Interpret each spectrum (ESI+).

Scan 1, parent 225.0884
{mz 109.005 abund 10 [C2H6O3P+], mz 137.000 abund 100 [C3H6O4P+], mz 151.015 abund 7 [C4H8O4P+], mz 165.031 abund 50 [C5H10O4P+], mz 179.047 abund 4, mz 193.062 abund 28 [C7H14O4P+], mz 197.057 abund 2, mz 225.088 abund 5 [C8H18O5P+ (precursor)]}
Interpretation: Ion C8H18O5P+, likely [M+H]+ of C8H17O5P; structure open. Class: Organic phosphonic acids and derivatives. tR 4.8 min.
Candidates for C8H17O5P [M+H]+, with the chance of each: methyl 3-diethoxyphosphorylpropanoate, CCOP(=O)(CCC(=O)OC)OCC: 0.17; 1-diethoxyphosphoryl-3-methoxypropan-2-one, CCOP(=O)(CC(=O)COC)OCC: 0.06; other: 0.77

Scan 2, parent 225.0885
{mz 109.005 abund 10 [C2H6O3P+], mz 137.000 abund 100 [C3H6O4P+], mz 151.015 abund 7 [C4H8O4P+], mz 165.031 abund 50 [C5H10O4P+], mz 179.047 abund 4, mz 193.062 abund 27 [C7H14O4P+], mz 197.057 abund 2, mz 225.088 abund 4 [C8H18O5P+ (precursor)]}
Interpretation: Ion C8H18O5P+, likely [M+H]+ of C8H17O5P; structure open. Class: Organic phosphonic acids and derivatives. tR 4.9 min.
Candidates for C8H17O5P [M+H]+, with the chance of each: methyl 3-diethoxyphosphorylpropanoate, CCOP(=O)(CCC(=O)OC)OCC: 0.17; 1-diethoxyphosphoryl-3-methoxypropan-2-one, CCOP(=O)(CC(=O)COC)OCC: 0.06; other: 0.77

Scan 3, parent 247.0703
{mz 90.977 abund 1, mz 109.065 abund 1 [C7H9O+], mz 120.081 abund 1, mz 124.087 abund 12, mz 133.101 abund 1, mz 145.065 abund 1, mz 159.117 abund 1, mz 175.039 abund 1, mz 201.126 abund 1, mz 219.040 abund 3 [C6H13NaO5P+], mz 229.122 abund 1, mz 247.070 abund 100 [C8H17NaO5P+ (precursor)]}
Interpretation: Ion C8H17NaO5P+, likely [M+Na]+ of C8H17O5P; structure open. Class: Organic phosphonic acids and derivatives. Another ion of the same compound would help confirm this. tR 4.9 min.

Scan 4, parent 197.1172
{mz 79.055 abund 2 [C6H7+], mz 91.055 abund 6 [C7H7+], mz 93.070 abund 11 [C7H9+], mz 95.050 abund 4 [C6H7O+], mz 105.070 abund 8 [C8H9+], mz 107.086 abund 41 [C8H11+], mz 109.065 abund 3 [C7H9O+], mz 109.101 abund 3 [C8H13+], mz 119.086 abund 5 [C9H11+], mz 121.065 abund 4 [C8H9O+], mz 123.044 abund 2 [C7H7O2+], mz 133.101 abund 41 [C10H13+], mz 135.117 abund 58 [C10H15+], mz 137.000 abund 5, mz 137.060 abund 2 [C8H9O2+], mz 137.096 abund 4 [C9H13O+], mz 151.112 abund 5 [C10H15O+], mz 161.096 abund 33 [C11H13O+], mz 179.107 abund 100 [C11H15O2+], mz 197.117 abund 82 [C11H17O3+ (precursor)]}
Interpretation: Putatively Loliolide (C11H16O3, [M+H]+): C12=CC(=O)OC1(C)CC(O)CC2(C)C. Compound class: Benzofurans. tR 5.0 min.

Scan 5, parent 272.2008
{mz 94.066 abund 43 [C6H8N+], mz 95.086 abund 7 [C7H11+], mz 105.070 abund 3, mz 107.086 abund 5 [C8H11+], mz 119.086 abund 4 [C9H11+], mz 121.101 abund 87 [C9H13+], mz 123.081 abund 33 [C8H11O+], mz 135.117 abund 100 [C10H15+], mz 161.132 abund 5 [C12H17+], mz 179.143 abund 27 [C12H19O+], mz 272.200 abund 4 [C18H26NO+ (precursor)]}
Interpretation: Ion formula C18H26NO+; adduct and structure open. tR 5.1 min.

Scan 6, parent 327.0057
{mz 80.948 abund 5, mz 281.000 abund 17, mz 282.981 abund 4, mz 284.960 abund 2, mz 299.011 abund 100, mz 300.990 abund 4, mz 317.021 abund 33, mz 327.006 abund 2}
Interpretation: Not annotated. tR 5.2 min.

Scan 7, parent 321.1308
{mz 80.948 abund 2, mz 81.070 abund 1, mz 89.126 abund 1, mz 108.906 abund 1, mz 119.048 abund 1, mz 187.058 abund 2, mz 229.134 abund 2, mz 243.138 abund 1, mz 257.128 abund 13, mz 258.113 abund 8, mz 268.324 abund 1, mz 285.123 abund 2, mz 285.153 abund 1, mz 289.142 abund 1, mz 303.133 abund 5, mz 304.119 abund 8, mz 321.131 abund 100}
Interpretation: No annotation. tR 5.3 min.

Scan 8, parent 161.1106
{mz 88.022 abund 87 [C3H6NS+], mz 105.070 abund 3, mz 116.053 abund 100 [C5H10NS+], mz 133.101 abund 3, mz 161.110 abund 12 [C7H17N2S+ (precursor)]}
Interpretation: Ion C7H17N2S+, likely [M+H]+ of C7H16N2S; structure open. Class: Thioureas. tR 5.4 min.
Candidates for C7H16N2S [M+H]+, with the chance of each: 1,1-diethyl-3,3-dimethylthiourea, CCN(CC)C(=S)N(C)C: 0.27; other: 0.73

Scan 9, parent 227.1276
{mz 83.086 abund 17 [C6H11+], mz 90.977 abund 57, mz 91.055 abund 19 [C7H7+], mz 93.070 abund 9 [C7H9+], mz 95.050 abund 25 [C6H7O+], mz 101.024 abund 5 [C4H5O3+], mz 107.086 abund 39 [C8H11+], mz 109.065 abund 20 [C7H9O+], mz 109.101 abund 9 [C8H13+], mz 111.081 abund 100 [C7H11O+], mz 119.034 abund 7 [C4H7O4+], mz 125.096 abund 13 [C8H13O+], mz 135.080 abund 14 [C9H11O+], mz 137.060 abund 8 [C8H9O2+], mz 149.096 abund 12 [C10H13O+], mz 151.076 abund 7 [C9H11O2+], mz 153.091 abund 69 [C9H13O2+], mz 155.070 abund 11 [C8H11O3+], mz 167.107 abund 7 [C10H15O2+], mz 169.086 abund 82 [C9H13O3+], mz 185.117 abund 13 [C10H17O3+], mz 195.102 abund 62 [C11H15O3+]}
Interpretation: Ion formula C12H19O4+; adduct and structure open. Class: Keto acids and derivatives. tR 5.4 min.

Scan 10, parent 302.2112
{mz 83.086 abund 2, mz 85.065 abund 3, mz 94.066 abund 71 [C6H8N+], mz 95.086 abund 4 [C7H11+], mz 107.073 abund 2, mz 122.096 abund 6 [C8H12N+], mz 124.112 abund 36 [C8H14N+], mz 142.123 abund 5 [C8H16NO+], mz 145.065 abund 2, mz 159.080 abund 4, mz 161.096 abund 3, mz 176.143 abund 9 [C12H18N+], mz 202.122 abund 100 [C13H16NO+], mz 284.201 abund 48 [C19H26NO+], mz 302.211 abund 79 [C19H28NO2+ (precursor)]}
Interpretation: Ion C19H28NO2+, likely [M+H]+ of C19H27NO2; structure open. tR 5.4 min.

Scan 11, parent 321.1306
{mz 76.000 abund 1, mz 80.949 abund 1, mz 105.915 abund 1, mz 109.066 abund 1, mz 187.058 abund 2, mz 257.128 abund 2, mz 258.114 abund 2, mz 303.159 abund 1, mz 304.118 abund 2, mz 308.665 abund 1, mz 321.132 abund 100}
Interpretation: No confident match or formula. tR 5.4 min.

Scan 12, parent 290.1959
{mz 91.055 abund 3, mz 95.050 abund 5 [C6H7O+], mz 107.086 abund 8 [C8H11+], mz 109.065 abund 3, mz 109.101 abund 2, mz 110.069 abund 2, mz 111.081 abund 23 [C7H11O+], mz 128.033 abund 2, mz 135.081 abund 2, mz 149.097 abund 3, mz 153.091 abund 17 [C9H13O2+], mz 155.070 abund 4 [C8H11O3+], mz 162.100 abund 3, mz 167.107 abund 3, mz 169.086 abund 71, mz 185.117 abund 18 [C10H17O3+], mz 186.092 abund 3, mz 195.102 abund 100 [C11H15O3+], mz 209.118 abund 4 [C12H17O3+], mz 214.085 abund 3, mz 227.128 abund 71 [C12H19O4+], mz 230.081 abund 3}
Interpretation: Ion C14H28NO5+, likely [M+NH4]+ of C14H24O5; structure open. tR 5.4 min.

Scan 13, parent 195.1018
{mz 81.070 abund 3, mz 83.050 abund 3, mz 84.081 abund 5, mz 85.102 abund 9, mz 89.060 abund 3, mz 93.070 abund 4, mz 107.086 abund 11 [C8H11+], mz 109.065 abund 3, mz 109.102 abund 3, mz 111.044 abund 2, mz 121.102 abund 3, mz 125.096 abund 27 [C8H13O+], mz 131.086 abund 2, mz 135.080 abund 7 [C9H11O+], mz 135.117 abund 2, mz 149.096 abund 7 [C10H13O+], mz 153.091 abund 100 [C9H13O2+], mz 177.091 abund 5 [C11H13O2+], mz 177.128 abund 2, mz 195.101 abund 29 [C11H15O3+ (precursor)]}
Interpretation: Ion formula C11H15O3+; adduct and structure open. tR 5.5 min.

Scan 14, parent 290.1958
{mz 83.086 abund 2, mz 95.049 abund 4, mz 107.086 abund 6 [C8H11+], mz 109.101 abund 2, mz 111.081 abund 23 [C7H11O+], mz 135.080 abund 3, mz 149.096 abund 2, mz 151.076 abund 4, mz 153.091 abund 16 [C9H13O2+], mz 169.086 abund 68, mz 177.091 abund 3, mz 185.117 abund 15 [C10H17O3+], mz 195.101 abund 100 [C11H15O3+], mz 209.118 abund 4, mz 227.127 abund 68 [C12H19O4+]}
Interpretation: Ion C14H28NO5+, likely [M+NH4]+ of C14H24O5; structure open. tR 5.5 min.

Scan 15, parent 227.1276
{mz 81.071 abund 7 [C6H9+], mz 83.086 abund 12 [C6H11+], mz 86.097 abund 11, mz 90.977 abund 20, mz 91.055 abund 18 [C7H7+], mz 93.070 abund 8 [C7H9+], mz 95.050 abund 30 [C6H7O+], mz 107.086 abund 41 [C8H11+], mz 109.065 abund 22 [C7H9O+], mz 109.101 abund 10 [C8H13+], mz 111.081 abund 100 [C7H11O+], mz 125.096 abund 14 [C8H13O+], mz 135.080 abund 12 [C9H11O+], mz 137.060 abund 8 [C8H9O2+], mz 149.096 abund 11 [C10H13O+], mz 151.075 abund 7 [C9H11O2+], mz 153.091 abund 66 [C9H13O2+], mz 155.070 abund 9 [C8H11O3+], mz 169.086 abund 92 [C9H13O3+], mz 177.091 abund 6 [C11H13O2+], mz 185.117 abund 20 [C10H17O3+], mz 195.102 abund 65 [C11H15O3+]}
Interpretation: Formula only (level 4): ion C12H19O4+; adduct uncertain. Co-elutes with scan 14, which gives this ion as a fragment: possibly formed in the source. tR 5.6 min.

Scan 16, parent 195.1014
{mz 79.055 abund 4, mz 81.071 abund 4, mz 85.102 abund 10, mz 89.060 abund 4, mz 91.055 abund 3, mz 93.070 abund 7 [C7H9+], mz 97.065 abund 4, mz 107.086 abund 14 [C8H11+], mz 109.065 abund 3, mz 111.045 abund 3, mz 121.102 abund 4, mz 125.096 abund 23 [C8H13O+], mz 131.086 abund 4, mz 135.080 abund 6 [C9H11O+], mz 135.117 abund 4, mz 137.096 abund 5 [C9H13O+], mz 149.096 abund 8 [C10H13O+], mz 149.133 abund 4, mz 153.091 abund 100 [C9H13O2+], mz 177.091 abund 6 [C11H13O2+], mz 177.128 abund 4, mz 195.102 abund 22 [C11H15O3+ (precursor)]}
Interpretation: Ion formula C11H15O3+; adduct and structure open. tR 5.6 min.

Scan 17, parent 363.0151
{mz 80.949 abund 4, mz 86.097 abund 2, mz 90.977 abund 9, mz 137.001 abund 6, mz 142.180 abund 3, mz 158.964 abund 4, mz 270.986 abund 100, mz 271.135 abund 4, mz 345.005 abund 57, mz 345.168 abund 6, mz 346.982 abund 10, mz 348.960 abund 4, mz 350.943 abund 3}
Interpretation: No annotation. tR 5.6 min.

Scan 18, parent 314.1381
{mz 93.070 abund 5 [C7H9+], mz 117.034 abund 2 [C8H5O+], mz 121.065 abund 32 [C8H9O+ (piece *CCc1ccc(O)cc1)], mz 145.028 abund 30 [C9H5O2+], mz 177.055 abund 100 [C10H9O3+ feruloyl acylium], mz 296.117 abund 3, mz 314.138 abund 20 [C18H20NO4+ (precursor)]}
Interpretation: [M+H]+ of feruloyltyramine (C18H19NO4); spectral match. COc1cc(C=CC(=O)NCCc2ccc(O)cc2)ccc1O A positional isomer or stereoisomer could give the same spectrum. (Benzenoids > Phenols). tR 6.2 min.

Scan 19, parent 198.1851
{mz 84.081 abund 3 [C5H10N+], mz 91.055 abund 4 [C7H7+], mz 93.070 abund 1, mz 95.086 abund 2, mz 96.081 abund 15 [C6H10N+], mz 97.101 abund 1, mz 110.097 abund 2, mz 180.175 abund 65 [C12H22N+], mz 198.185 abund 100 [C12H24NO+ (precursor)]}
Interpretation: Ion C12H24NO+, likely [M+H]+ of C12H23NO; structure open. tR 6.3 min.

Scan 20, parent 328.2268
{mz 79.055 abund 2, mz 83.050 abund 3, mz 94.066 abund 63 [C6H8N+], mz 95.086 abund 13 [C7H11+], mz 105.070 abund 4 [C8H9+], mz 107.086 abund 7 [C8H11+], mz 121.065 abund 5 [C8H9O+], mz 121.089 abund 4, mz 122.097 abund 5 [C8H12N+], mz 134.096 abund 3, mz 136.112 abund 68 [C9H14N+], mz 143.082 abund 3, mz 154.123 abund 8 [C9H16NO+], mz 159.081 abund 2, mz 173.096 abund 6 [C12H13O+], mz 175.112 abund 5 [C12H15O+], mz 188.143 abund 9 [C13H18N+], mz 211.144 abund 7, mz 214.122 abund 2, mz 216.138 abund 50 [C14H18NO+], mz 310.216 abund 56 [C21H28NO+], mz 328.227 abund 100 [C21H30NO2+ (precursor)]}
Interpretation: Ion C21H30NO2+, likely [M+H]+ of C21H29NO2; structure open. Class: Phenol ethers. tR 6.3 min.

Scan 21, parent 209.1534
{mz 81.071 abund 4 [C6H9+], mz 95.050 abund 6 [C6H7O+], mz 107.086 abund 7 [C8H11+], mz 109.065 abund 100 [C7H9O+], mz 109.102 abund 11 [C8H13+], mz 121.102 abund 5 [C9H13+], mz 123.081 abund 11 [C8H11O+], mz 131.086 abund 8 [C10H11+], mz 135.081 abund 29 [C9H11O+], mz 138.017 abund 5, mz 145.101 abund 4 [C11H13+], mz 149.096 abund 5 [C10H13O+], mz 152.020 abund 18, mz 153.028 abund 16, mz 153.091 abund 6 [C9H13O2+], mz 165.028 abund 8, mz 165.127 abund 19 [C11H17O+], mz 173.132 abund 9 [C13H17+], mz 180.051 abund 15, mz 181.059 abund 89, mz 191.143 abund 30 [C13H19O+], mz 209.153 abund 16 [C13H21O2+ (precursor)]}
Interpretation: Ion formula C13H21O2+; adduct and structure open. tR 6.3 min.

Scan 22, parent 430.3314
{mz 80.948 abund 4, mz 84.081 abund 4 [C5H10N+], mz 86.097 abund 2, mz 109.101 abund 3, mz 112.076 abund 2, mz 121.101 abund 3, mz 131.085 abund 4 [C10H11+], mz 133.101 abund 2, mz 145.101 abund 4, mz 147.116 abund 2, mz 149.096 abund 4, mz 157.101 abund 6 [C12H13+], mz 159.117 abund 3, mz 175.113 abund 2, mz 197.132 abund 2, mz 253.195 abund 25 [C19H25+], mz 271.205 abund 31 [C19H27O+], mz 355.263 abund 3, mz 383.293 abund 5, mz 412.321 abund 100 [C27H42NO2+], mz 413.305 abund 7 [C27H41O3+], mz 430.331 abund 42 [C27H44NO3+ (precursor)]}
Interpretation: Ion formula C27H44NO3+; adduct and structure open. Class: Steroids and steroid derivatives. tR 6.3 min.

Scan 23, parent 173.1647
{mz 100.076 abund 100 [C5H10NO+], mz 117.102 abund 51 [C5H13N2O+], mz 122.019 abund 5, mz 131.086 abund 6, mz 145.101 abund 2, mz 149.940 abund 2, mz 150.014 abund 5, mz 173.165 abund 75 [C9H21N2O+ (precursor)]}
Interpretation: Ion C9H21N2O+, likely [M+H]+ of C9H20N2O; structure open. tR 6.3 min.

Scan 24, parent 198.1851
{mz 84.081 abund 3 [C5H10N+], mz 91.055 abund 2, mz 93.070 abund 1, mz 95.086 abund 1, mz 96.081 abund 16 [C6H10N+], mz 110.097 abund 2, mz 152.144 abund 1, mz 180.175 abund 60 [C12H22N+], mz 198.185 abund 100 [C12H24NO+ (precursor)]}
Interpretation: Ion C12H24NO+, likely [M+H]+ of C12H23NO; structure open. tR 6.4 min.

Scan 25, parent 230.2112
{mz 84.960 abund 3, mz 117.855 abund 2, mz 142.159 abund 3, mz 172.112 abund 3, mz 212.180 abund 3, mz 212.201 abund 100 [C13H26NO+], mz 230.211 abund 69 [C13H28NO2+ (precursor)]}
Interpretation: Ion C13H28NO2+, likely [M+H]+ of C13H27NO2; structure open. tR 6.4 min.

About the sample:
Source given for the study: environmental samples
Mass spectrometer: Q Exactive
Preparation in this study: Seawater solid-phase extraction on PPL cartridges, analysed by untargeted LC-MS/MS on a Q Exactive.
Material: coastal sea water DOM
Extract: PPL solid-phase extraction
Dataset: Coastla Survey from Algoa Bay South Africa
